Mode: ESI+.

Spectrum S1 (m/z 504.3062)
113.0597,12 120.9661,33 123.0804,23 176.9920,11 195.0027,22 327.2893,97[C20H39O3+ (loss of C3H9NNaO4P)] 367.2813,11 429.2374,252[C20H39NaO6P+ (loss of C3H9NO)] 430.2410,41 447.2480,1000[C20H41NaO7P+ (loss of C3H7N)] 448.2515,149 504.3048,13[C23H48NNaO7P+ (precursor)]
Annotation: Ion C23H48NNaO7P+, likely [M+Na]+ of C23H48NO7P; structure open. Likely class: Glycerophospholipids. Retention 7.4 min.
Possible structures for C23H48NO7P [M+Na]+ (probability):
- 21% CCCCCCCCCCCCCCCCC(=O)OCC(O)COP(=O)(O)OCCNC (in silico)
- 79% something else

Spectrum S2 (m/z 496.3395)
101.0596,16 109.1011,37 111.1166,15 123.0417,26 123.0804,22 123.1166,20 156.0420,23 230.0789,24 324.3264,22 341.3049,1000[C21H41O3+ (loss of C3H10NO4P)] 342.3085,122 355.3206,695[C22H43O3+ (loss of C2H8NO4P)] 356.3238,106 478.3288,14
Annotation: Level 3: LPE 19:0 | C24H50NO7P | [M+H]+. Retention 7.7 min.

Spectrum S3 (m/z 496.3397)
109.1012,17 113.0597,12 123.0416,13 123.0805,19 133.0859,13 155.0104,73[C3H8O5P+] 198.0525,20 216.0629,16 324.3260,57[C21H42NO+ (loss of C3H9O6P)] 341.3049,120[C21H41O3+ (loss of C3H10NO4P)] 342.3083,18 355.3207,1000[C22H43O3+ (loss of C2H8NO4P)] 356.3240,138 435.2869,27
Annotation: Level 3: LPE 19:0 | C24H50NO7P | [M+H]+. Retention 7.8 min.

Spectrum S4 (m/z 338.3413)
109.1011,310[C8H13+] 111.0802,184 111.1167,358[C8H15+] 114.0913,288[C6H12NO+] 121.1011,244[C9H13+] 123.1168,306[C9H15+] 135.1167,416[C10H15+] 139.1116,189[C9H15O+ (loss of C13H29N)] 149.1325,314[C11H17+ (loss of C11H27NO)] 163.1480,260[C12H19+ (loss of C10H25NO)] 209.0782,374 303.3044,609[C22H39+ (loss of H2O + NH3)] 321.3150,570[C22H41O+ (loss of NH3)] 338.3416,1000[C22H44NO+ (precursor)]
Annotation: [M+H]+ of C22H43NO. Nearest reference: FA 22:1 amide; the fit is partial. Retention 8.4 min.

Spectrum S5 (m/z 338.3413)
107.0856,157 109.1011,261[C8H13+] 111.0805,203 111.1168,322[C8H15+] 114.0913,187[C6H12NO+] 121.1011,303[C9H13+] 128.1069,156[C7H14NO+] 135.1168,361[C10H15+] 149.1324,391[C11H17+ (loss of C11H27NO)] 163.1481,227[C12H19+ (loss of C10H25NO)] 209.0783,207 303.3045,588[C22H39+ (loss of H2O + NH3)] 321.3150,590[C22H41O+ (loss of NH3)] 338.3414,1000[C22H44NO+ (precursor)]
Annotation: C22H43NO, [M+H]+: FA 22:1 amide or an isomer (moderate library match). Retention 8.6 min.

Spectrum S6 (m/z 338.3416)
109.1011,305[C8H13+] 111.0805,183 111.1168,318[C8H15+] 114.0913,230[C6H12NO+] 121.1011,249[C9H13+] 123.1167,217[C9H15+] 125.1324,152[C9H17+] 128.1069,195[C7H14NO+] 135.1167,398[C10H15+] 149.1325,288[C11H17+ (loss of C11H27NO)] 163.1481,235[C12H19+ (loss of C10H25NO)] 303.3045,629[C22H39+ (loss of H2O + NH3)] 321.3151,590[C22H41O+ (loss of NH3)] 338.3416,1000[C22H44NO+ (precursor)]
Annotation: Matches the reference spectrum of FA 22:1 amide: C22H43NO, ion [M+H]+. Retention 8.9 min.

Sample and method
Species: Streptomyces sp.
MS platform: Q Exactive
Extract: methanol
Method: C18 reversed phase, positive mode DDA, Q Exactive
Material: culture extract
Time: 14 days
Medium: ISP-2 agar
Title: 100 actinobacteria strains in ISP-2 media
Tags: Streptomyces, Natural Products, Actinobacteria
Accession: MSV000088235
